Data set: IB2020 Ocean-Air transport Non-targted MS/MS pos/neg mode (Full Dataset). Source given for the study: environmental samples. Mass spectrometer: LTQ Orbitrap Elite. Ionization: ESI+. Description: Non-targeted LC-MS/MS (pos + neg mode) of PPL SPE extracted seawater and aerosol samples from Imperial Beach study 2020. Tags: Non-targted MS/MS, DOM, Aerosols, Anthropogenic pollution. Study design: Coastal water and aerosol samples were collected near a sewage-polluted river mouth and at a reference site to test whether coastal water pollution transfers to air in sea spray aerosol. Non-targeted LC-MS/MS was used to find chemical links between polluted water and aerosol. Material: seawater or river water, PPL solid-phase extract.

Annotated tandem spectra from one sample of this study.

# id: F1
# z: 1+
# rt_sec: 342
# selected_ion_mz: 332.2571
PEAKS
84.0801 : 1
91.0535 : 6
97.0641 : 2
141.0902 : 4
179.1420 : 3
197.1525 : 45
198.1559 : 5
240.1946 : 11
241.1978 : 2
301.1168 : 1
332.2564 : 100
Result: The ion is C21H34NO2+.

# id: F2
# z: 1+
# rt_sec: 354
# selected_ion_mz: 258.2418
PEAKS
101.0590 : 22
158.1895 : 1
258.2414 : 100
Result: The ion is C15H32NO2+.

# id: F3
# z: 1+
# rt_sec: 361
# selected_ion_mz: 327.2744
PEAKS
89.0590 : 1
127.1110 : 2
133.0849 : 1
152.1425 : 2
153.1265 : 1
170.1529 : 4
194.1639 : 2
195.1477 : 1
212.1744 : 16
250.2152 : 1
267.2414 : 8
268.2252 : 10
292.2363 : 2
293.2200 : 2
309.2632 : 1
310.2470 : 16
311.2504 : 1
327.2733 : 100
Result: Assigned ions: 310.2470 C17H32N3O2+, 212.1744 C11H22N3O+. Likely formula C17H34N4O2 ([M+H]+, ion C17H35N4O2+).

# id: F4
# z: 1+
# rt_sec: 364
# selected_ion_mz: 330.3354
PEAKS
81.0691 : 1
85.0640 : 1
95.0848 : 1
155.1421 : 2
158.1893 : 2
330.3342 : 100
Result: The ion is C20H44NO2+.

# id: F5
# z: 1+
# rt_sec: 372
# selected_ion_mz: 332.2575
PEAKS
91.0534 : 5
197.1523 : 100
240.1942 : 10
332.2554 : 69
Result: Main product ions: 240.1942 C14H26NO2+, 197.1523 C12H21O2+, 91.0534 C7H7+. The ion is C21H34NO2+. Class: Benzene and substituted derivatives.

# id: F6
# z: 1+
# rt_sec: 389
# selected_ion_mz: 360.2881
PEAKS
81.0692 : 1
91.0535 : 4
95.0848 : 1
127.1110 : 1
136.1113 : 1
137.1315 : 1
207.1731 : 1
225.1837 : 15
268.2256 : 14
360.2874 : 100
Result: Likely formula C23H38NO2 ([M]+, ion C23H38NO2+).

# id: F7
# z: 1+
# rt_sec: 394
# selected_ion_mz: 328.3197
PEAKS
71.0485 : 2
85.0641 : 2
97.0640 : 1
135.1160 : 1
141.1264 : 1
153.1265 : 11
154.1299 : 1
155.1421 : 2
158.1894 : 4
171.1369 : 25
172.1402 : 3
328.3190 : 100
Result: Best ion formula, uncertain: C20H42NO2+.

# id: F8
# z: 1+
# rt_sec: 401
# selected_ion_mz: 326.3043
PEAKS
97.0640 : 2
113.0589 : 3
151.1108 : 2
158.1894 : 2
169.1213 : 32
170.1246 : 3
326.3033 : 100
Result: The ion is C20H40NO2+.

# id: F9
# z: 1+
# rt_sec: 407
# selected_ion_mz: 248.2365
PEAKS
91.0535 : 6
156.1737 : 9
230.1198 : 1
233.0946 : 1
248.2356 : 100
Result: The ion is C17H30N+. Class: Benzene and substituted derivatives.

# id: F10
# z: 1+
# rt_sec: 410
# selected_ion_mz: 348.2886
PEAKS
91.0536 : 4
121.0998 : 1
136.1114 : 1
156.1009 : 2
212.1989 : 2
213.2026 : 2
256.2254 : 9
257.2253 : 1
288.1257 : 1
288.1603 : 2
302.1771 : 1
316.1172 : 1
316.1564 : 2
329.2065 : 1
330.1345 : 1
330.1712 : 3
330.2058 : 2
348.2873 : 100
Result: Fragment formulas: 256.2254 C15H30NO2+, 156.1009 C8H14NO2+, 91.0536 C7H7+. The ion is C22H38NO2+.

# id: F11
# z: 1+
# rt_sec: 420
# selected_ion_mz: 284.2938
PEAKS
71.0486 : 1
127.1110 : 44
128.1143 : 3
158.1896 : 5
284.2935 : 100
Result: The ion is C18H38NO+.

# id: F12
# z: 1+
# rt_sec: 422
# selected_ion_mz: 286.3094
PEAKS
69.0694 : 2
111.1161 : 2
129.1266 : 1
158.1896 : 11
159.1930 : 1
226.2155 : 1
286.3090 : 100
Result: The ion is C18H40NO+.

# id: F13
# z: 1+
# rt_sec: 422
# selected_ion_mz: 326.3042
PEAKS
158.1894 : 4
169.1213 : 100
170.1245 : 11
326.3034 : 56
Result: The ion is C20H40NO2+.

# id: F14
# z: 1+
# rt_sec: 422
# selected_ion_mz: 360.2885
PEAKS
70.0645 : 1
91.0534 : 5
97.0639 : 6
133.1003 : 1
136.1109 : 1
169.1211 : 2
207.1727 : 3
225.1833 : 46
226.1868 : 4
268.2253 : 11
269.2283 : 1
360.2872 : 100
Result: Main product ions: 268.2253 C16H30NO2+, 225.1833 C14H25O2+, 97.0639 C6H9O+, 91.0534 C7H7+. The ion is C23H38NO2+. Class: Benzene and substituted derivatives.

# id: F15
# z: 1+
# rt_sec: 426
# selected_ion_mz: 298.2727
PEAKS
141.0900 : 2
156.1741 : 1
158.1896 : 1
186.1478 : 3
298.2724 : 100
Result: Assigned ions: 186.1478 C10H20NO2+, 158.1896 C10H24N+, 156.1741 C10H22N+, 141.0900 C8H13O2+. The ion is C18H36NO2+.

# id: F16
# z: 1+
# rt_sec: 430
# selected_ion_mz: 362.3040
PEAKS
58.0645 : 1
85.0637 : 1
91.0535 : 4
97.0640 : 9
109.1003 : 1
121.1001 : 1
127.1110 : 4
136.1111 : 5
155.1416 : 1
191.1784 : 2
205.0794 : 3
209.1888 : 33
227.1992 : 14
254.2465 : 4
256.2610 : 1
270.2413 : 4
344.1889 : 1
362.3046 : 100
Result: Main product ions: 227.1992 C14H27O2+, 209.1888 C14H25O+, 97.0640 C6H9O+. The ion is C23H40NO2+. Class: Benzene and substituted derivatives.

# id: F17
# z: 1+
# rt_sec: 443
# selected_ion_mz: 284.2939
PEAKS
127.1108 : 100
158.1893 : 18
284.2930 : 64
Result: The ion is C18H38NO+.

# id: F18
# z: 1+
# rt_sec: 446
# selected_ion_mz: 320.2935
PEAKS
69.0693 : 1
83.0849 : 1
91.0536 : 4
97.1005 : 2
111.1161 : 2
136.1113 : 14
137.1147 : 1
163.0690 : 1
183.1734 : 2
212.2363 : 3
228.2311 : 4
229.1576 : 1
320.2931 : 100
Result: The ion is C21H38NO+. Class: Benzene and substituted derivatives.

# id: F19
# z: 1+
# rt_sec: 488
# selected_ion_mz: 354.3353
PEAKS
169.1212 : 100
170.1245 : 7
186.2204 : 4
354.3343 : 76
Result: Fragment formulas: 186.2204 C12H28N+, 169.1212 C10H17O2+. The ion is C22H44NO2+.

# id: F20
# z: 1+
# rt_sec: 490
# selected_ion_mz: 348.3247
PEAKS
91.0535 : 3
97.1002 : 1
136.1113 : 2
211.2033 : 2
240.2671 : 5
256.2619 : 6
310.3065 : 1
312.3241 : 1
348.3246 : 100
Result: The ion is C23H42NO+.

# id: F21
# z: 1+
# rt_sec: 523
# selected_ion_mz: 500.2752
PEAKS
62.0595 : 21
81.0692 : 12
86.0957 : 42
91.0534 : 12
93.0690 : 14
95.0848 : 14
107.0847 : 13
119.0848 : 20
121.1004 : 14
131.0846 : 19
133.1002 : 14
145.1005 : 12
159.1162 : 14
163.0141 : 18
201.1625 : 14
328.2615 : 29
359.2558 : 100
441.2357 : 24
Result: The ion is C25H43NO7P+. Class: Glycerophospholipids.

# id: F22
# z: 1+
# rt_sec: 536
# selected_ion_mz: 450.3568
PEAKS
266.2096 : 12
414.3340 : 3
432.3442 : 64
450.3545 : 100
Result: The ion is C27H48NO4+.

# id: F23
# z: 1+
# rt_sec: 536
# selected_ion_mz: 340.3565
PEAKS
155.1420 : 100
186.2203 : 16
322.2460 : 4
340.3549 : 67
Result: The ion is C22H46NO+.

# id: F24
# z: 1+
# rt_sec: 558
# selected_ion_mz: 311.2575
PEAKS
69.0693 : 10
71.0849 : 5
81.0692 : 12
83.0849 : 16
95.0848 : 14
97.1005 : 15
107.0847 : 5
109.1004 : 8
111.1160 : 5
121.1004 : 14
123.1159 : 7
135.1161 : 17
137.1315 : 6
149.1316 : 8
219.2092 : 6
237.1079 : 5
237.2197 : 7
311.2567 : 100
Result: The ion is C19H35O3+. Class: Glycerolipids.

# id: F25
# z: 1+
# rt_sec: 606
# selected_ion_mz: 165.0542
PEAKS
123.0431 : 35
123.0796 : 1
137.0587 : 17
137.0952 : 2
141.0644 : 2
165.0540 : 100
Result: Fragments: 137.0587 C8H9O2+, 123.0431 C7H7O2+. The ion is C9H9O3+.

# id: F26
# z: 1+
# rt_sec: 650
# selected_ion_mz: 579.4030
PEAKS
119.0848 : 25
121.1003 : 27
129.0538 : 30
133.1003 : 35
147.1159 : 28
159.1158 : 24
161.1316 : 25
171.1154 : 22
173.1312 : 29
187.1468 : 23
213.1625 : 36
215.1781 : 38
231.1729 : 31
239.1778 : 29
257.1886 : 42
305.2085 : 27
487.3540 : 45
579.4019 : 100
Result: Fragments: 487.3540 C34H47O2+, 257.1886 C18H25O+, 231.1729 C16H23O+, 215.1781 C16H23+, 213.1625 C16H21+, 133.1003 C10H13+. Level 4: C37H55O5+.

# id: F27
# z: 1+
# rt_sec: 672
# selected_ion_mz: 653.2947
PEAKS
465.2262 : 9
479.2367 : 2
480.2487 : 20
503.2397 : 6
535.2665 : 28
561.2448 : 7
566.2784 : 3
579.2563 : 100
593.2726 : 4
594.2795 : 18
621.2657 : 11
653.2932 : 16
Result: Fragment formulas: 621.2657 C36H37N4O6+, 593.2726 C35H37N4O5+, 579.2563 C34H35N4O5+, 561.2448 C34H33N4O4+. Likely formula C37H40N4O7 ([M+H]+, ion C37H41N4O7+). Class: Tetrapyrroles and derivatives.
Chance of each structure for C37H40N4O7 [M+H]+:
C=Cc1c(C)c2cc3nc(c4c5nc(cc6[nH]c(cc1[nH]2)c(C)c6CC)C(C)=C5C(=O)OC4(OC)C(=O)OC)C(CCC(=O)OC)C3C (30%)
C=Cc1c2[nH]c(c1C)C=C1N=C(C(=C(O)C(=O)OC)C3=NC(=CC4=NC(=C2)C(C)=C4CC)C(C)=C3C(=O)OC)C(CCC(=O)OC)C1C (24%)
CCC1=C(C=O)c2cc3[nH]c(cc4nc(c5c6[nH]c(cc1n2)c(C)c6C(=O)C5(OC)C(=O)OC)C(CCC(=O)OC)C4C)c(C)c3CC (in silico) (3%)
something else (43%)
